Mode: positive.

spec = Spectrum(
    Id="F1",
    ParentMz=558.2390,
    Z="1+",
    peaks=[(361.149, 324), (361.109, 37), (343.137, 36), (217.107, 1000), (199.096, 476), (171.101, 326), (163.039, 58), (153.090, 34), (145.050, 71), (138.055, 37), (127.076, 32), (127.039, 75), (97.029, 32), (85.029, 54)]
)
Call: Likely formula C22H36O15 ([M+NH4]+, ion C22H40NO15+). tR 3.6 min.
Assigned peaks: 85.029 C4H5O2+; 127.039 C6H7O3+; 145.050 C6H9O4+; 163.039 C9H7O3+; 171.101 C9H15O3+; 199.096 C10H15O4+; 217.107 C10H17O5+; 361.149 C16H25O9+

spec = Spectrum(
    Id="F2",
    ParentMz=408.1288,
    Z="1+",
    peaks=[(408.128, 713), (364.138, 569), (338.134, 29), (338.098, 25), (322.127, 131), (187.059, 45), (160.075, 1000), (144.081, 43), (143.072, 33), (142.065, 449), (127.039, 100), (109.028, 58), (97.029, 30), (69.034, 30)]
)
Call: Composition C19H22NO9+; not identified further. tR 2.8 min.
Assigned peaks: 109.028 C6H5O2+; 127.039 C6H7O3+; 142.065 C10H8N+; 144.081 C10H10N+; 160.075 C10H10NO+; 187.059 C8H11O5+; 322.127 C16H20NO6+; 364.138 C18H22NO7+; 408.128 precursor

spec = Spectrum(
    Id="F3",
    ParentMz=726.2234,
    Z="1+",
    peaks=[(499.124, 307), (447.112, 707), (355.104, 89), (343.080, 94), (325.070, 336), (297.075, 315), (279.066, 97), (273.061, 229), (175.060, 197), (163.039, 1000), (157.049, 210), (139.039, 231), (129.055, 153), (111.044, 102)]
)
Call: Likely formula C32H36O18 ([M+NH4]+, ion C32H40NO18+). tR 3.4 min.
Assigned peaks: 111.044 C6H7O2+; 129.055 C6H9O3+; 139.039 C7H7O3+; 157.049 C7H9O4+; 163.039 C9H7O3+; 175.060 C7H11O5+; 273.061 C11H13O8+; 279.066 C17H11O4+; 297.075 C17H13O5+; 325.070 C18H13O6+; 343.080 C18H15O7+; 355.104 C16H19O9+; 447.112 C18H23O13+; 499.124 C25H23O11+
Chance of each structure for C32H36O18 [M+NH4]+: O=C(OC1CC(O)(C(=O)O)CC(O)C1O)C1C(C(=O)OC2CC(O)(C(=O)O)CC(O)C2O)C(c2ccc(O)c(O)c2)C1c1ccc(O)c(O)c1 17%; none of these 83%

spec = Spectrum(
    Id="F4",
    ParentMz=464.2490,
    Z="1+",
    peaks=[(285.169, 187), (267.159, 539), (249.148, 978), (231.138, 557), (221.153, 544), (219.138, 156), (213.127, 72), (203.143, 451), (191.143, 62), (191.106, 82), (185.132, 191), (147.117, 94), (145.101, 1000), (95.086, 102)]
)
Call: Likely formula C21H34O10 ([M+NH4]+, ion C21H38NO10+). Likely class: Prenol lipids. tR 3.6 min.
Assigned peaks: 95.086 C7H11+; 145.101 C11H13+; 147.117 C11H15+; 185.132 C14H17+; 191.106 C12H15O2+; 191.143 C13H19O+; 203.143 C14H19O+; 213.127 C15H17O+; 219.138 C14H19O2+; 221.153 C14H21O2+; 231.138 C15H19O2+; 249.148 C15H21O3+; 267.159 C15H23O4+; 285.169 C15H25O5+

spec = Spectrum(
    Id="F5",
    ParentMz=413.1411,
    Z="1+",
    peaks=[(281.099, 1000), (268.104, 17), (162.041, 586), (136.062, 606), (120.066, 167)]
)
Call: [M+H]+ of C15H20N6O8. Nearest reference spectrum N6-Threonylcarbamoyladenosine, CC(O)C(NC(=O)Nc1ncnc2c1ncn2C1OC(CO)C(O)C1O)C(=O)O; the fit is partial, so an isomer is as likely. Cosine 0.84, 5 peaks. tR 3.3 min.
Assigned peaks: 120.066 C4H10NO3+; 136.062 C5H6N5+

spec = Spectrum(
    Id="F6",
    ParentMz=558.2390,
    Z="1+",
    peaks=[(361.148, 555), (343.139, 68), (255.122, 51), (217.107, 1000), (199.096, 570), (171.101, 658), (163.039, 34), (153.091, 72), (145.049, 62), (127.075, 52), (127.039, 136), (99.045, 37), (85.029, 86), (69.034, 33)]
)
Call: Likely formula C22H36O15 ([M+NH4]+, ion C22H40NO15+). tR 3.6 min.
Assigned peaks: 85.029 C4H5O2+; 127.039 C6H7O3+; 127.075 C7H11O2+; 145.049 C6H9O4+; 153.091 C9H13O2+; 171.101 C9H15O3+; 199.096 C10H15O4+; 217.107 C10H17O5+; 255.122 C13H19O5+; 361.148 C16H25O9+

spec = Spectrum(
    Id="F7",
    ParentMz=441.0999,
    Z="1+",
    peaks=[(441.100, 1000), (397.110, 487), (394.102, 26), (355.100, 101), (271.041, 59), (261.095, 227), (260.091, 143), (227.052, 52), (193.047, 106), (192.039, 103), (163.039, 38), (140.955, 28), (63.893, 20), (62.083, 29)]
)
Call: Likely formula C17H22O12 ([M+Na]+, ion C17H22NaO12+). Likely class: Organooxygen compounds. tR 3.4 min.
Assigned peaks: 163.039 C9H7O3+; 192.039 C8H9NaO4+•; 193.047 C8H10NaO4+; 227.052 C8H12NaO6+; 260.091 C11H16O7+•; 261.095 C9H18NaO7+; 355.100 C14H20NaO9+; 397.110 C16H22NaO10+; 441.100 precursor
Chance of each structure for C17H22O12 [M+Na]+: COc1cc(O)cc(OC)c1OC1OC(COC(=O)CC(=O)O)C(O)C(O)C1O (in silico) 13%; COc1cc(OC2OC(COC(=O)CC(=O)O)C(O)C(O)C2O)cc(OC)c1O (in silico) 11%; none of these 76%

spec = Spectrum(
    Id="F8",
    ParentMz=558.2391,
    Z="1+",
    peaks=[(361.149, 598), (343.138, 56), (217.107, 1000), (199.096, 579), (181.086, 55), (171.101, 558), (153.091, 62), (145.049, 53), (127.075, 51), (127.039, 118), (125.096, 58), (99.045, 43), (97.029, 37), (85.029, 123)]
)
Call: Likely formula C22H36O15 ([M+NH4]+, ion C22H40NO15+). tR 3.6 min.
Assigned peaks: 85.029 C4H5O2+; 99.045 C5H7O2+; 125.096 C8H13O+; 127.039 C6H7O3+; 127.075 C7H11O2+; 145.049 C6H9O4+; 153.091 C9H13O2+; 171.101 C9H15O3+; 181.086 C10H13O3+; 199.096 C10H15O4+; 217.107 C10H17O5+; 361.149 C16H25O9+

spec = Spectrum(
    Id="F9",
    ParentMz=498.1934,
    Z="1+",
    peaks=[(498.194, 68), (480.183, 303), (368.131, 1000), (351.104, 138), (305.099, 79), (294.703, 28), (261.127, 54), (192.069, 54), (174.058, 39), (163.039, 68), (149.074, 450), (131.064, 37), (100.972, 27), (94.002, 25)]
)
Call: No annotation. tR 3.3 min.

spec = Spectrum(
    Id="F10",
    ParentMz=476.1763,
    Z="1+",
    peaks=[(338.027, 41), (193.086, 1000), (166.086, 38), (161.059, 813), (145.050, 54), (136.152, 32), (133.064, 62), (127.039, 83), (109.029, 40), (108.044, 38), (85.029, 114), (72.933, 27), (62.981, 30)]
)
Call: Likely formula C20H26O12 ([M+NH4]+, ion C20H30NO12+). tR 3.6 min.
Assigned peaks: 85.029 C4H5O2+; 127.039 C6H7O3+; 133.064 C9H9O+; 145.050 C6H9O4+; 161.059 C10H9O2+; 193.086 C11H13O3+
Chance of each structure for C20H26O12 [M+NH4]+: COc1cc(C=CCO)cc(OC)c1OC1OC(COC(=O)CC(=O)O)C(O)C(O)C1O (in silico) 20%; none of these 80%

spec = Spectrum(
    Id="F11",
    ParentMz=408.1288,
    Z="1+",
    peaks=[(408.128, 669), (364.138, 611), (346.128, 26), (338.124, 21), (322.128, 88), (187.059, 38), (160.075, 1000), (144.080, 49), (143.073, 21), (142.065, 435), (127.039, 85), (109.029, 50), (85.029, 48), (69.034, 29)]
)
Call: Composition C19H22NO9+; not identified further. tR 2.7 min.
Assigned peaks: 85.029 C4H5O2+; 109.029 C6H5O2+; 127.039 C6H7O3+; 142.065 C10H8N+; 144.080 C10H10N+; 160.075 C10H10NO+; 322.128 C16H20NO6+; 364.138 C18H22NO7+; 408.128 precursor

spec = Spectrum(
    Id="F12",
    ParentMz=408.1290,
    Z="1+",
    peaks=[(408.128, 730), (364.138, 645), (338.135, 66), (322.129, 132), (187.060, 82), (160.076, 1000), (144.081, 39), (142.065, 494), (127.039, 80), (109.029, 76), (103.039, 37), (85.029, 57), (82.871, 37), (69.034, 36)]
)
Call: Composition C19H22NO9+; not identified further. tR 2.8 min.
Assigned peaks: 85.029 C4H5O2+; 109.029 C6H5O2+; 127.039 C6H7O3+; 142.065 C10H8N+; 160.076 C10H10NO+; 187.060 C8H11O5+; 322.129 C16H20NO6+; 364.138 C18H22NO7+; 408.128 precursor

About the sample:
Organism: Senecio
Acquired on: Orbitrap Fusion
Sample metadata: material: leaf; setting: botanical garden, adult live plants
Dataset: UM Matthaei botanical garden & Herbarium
Tags: Plant peptides
